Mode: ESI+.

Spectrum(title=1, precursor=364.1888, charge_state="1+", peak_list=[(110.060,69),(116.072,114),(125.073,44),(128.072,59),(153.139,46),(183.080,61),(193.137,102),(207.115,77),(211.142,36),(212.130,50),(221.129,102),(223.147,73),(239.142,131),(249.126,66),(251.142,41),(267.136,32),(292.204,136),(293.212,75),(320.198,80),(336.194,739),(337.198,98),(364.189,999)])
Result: Ion formula C18H26N3O5+; adduct and structure open. (p = 0.92). RT = 211 s.
Assigned peaks: m/z 110.060 C6H8NO+; m/z 116.072 C5H10NO2+; m/z 125.073 C6H9N2O+; m/z 128.072 C6H10NO2+; m/z 153.139 C9H17N2+; m/z 193.137 C11H17N2O+; m/z 207.115 C11H15N2O2+; m/z 212.130 C11H18NO3+; m/z 221.129 C12H17N2O2+; m/z 223.147 C12H19N2O2+; m/z 249.126 C13H17N2O3+; m/z 251.142 C13H19N2O3+; m/z 267.136 C13H19N2O4+; m/z 292.204 C16H26N3O2+; m/z 320.198 C17H26N3O3+; m/z 336.194 C17H26N3O4+; m/z 364.189 C18H26N3O5+ (precursor)

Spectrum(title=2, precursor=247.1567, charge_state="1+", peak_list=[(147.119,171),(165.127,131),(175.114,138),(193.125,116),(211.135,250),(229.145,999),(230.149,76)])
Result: C12H23O5+; most likely C12H22O5 as [M+H]+. No structure assigned. (p = 0.97). RT = 205 s.
Assigned peaks: m/z 147.119 C11H15+; m/z 165.127 C11H17O+; m/z 175.114 C12H15O+; m/z 193.125 C12H17O2+; m/z 211.135 C12H19O3+; m/z 229.145 C12H21O4+
Structure candidates for C12H22O5 [M+H]+, most likely first: 3-hydroxydodecanedioic acid, O=C(O)CCCCCCCCC(O)CC(=O)O, p=30%; 6-hydroxydodecanedioic acid, O=C(O)CCCCCC(O)CCCCC(=O)O, p=5%; 5-hydroxydodecanedioic acid, O=C(O)CCCCCCC(O)CCCC(=O)O, p=5%; 4-hydroxydodecanedioic acid, O=C(O)CCCCCCCC(O)CCC(=O)O (in silico), p=5%; other, p=55%

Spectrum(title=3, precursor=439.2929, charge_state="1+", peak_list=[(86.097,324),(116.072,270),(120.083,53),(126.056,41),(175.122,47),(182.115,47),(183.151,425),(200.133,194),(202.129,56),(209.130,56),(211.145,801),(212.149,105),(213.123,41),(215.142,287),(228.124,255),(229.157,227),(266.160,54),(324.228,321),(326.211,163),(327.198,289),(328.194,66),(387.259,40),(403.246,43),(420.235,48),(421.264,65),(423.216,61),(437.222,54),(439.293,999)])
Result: C22H39N4O5+; most likely C22H38N4O5 as [M+H]+. No structure assigned. (p = 0.93). RT = 205 s.
Assigned peaks: m/z 86.097 C5H12N+; m/z 116.072 C5H10NO2+; m/z 120.083 C8H10N+; m/z 126.056 C6H8NO2+; m/z 182.115 C5H16N3O4+; m/z 183.151 C10H19N2O+; m/z 209.130 C11H17N2O2+; m/z 211.145 C11H19N2O2+; m/z 215.142 C10H19N2O3+; m/z 228.124 C11H18NO4+; m/z 229.157 C11H21N2O3+; m/z 324.228 C17H30N3O3+; m/z 328.194 C20H26NO3+; m/z 387.259 C18H35N4O5+; m/z 439.293 C22H39N4O5+ (precursor)

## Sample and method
Organism or sample type: Mus musculus
Acquired on: maXis
Preparation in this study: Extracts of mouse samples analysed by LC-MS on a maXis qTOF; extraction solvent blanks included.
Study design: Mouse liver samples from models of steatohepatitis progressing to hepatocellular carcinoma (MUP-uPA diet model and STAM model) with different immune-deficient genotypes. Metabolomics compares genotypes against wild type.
Genotype: Cd8a knockout
Model: MUP-uPA
Data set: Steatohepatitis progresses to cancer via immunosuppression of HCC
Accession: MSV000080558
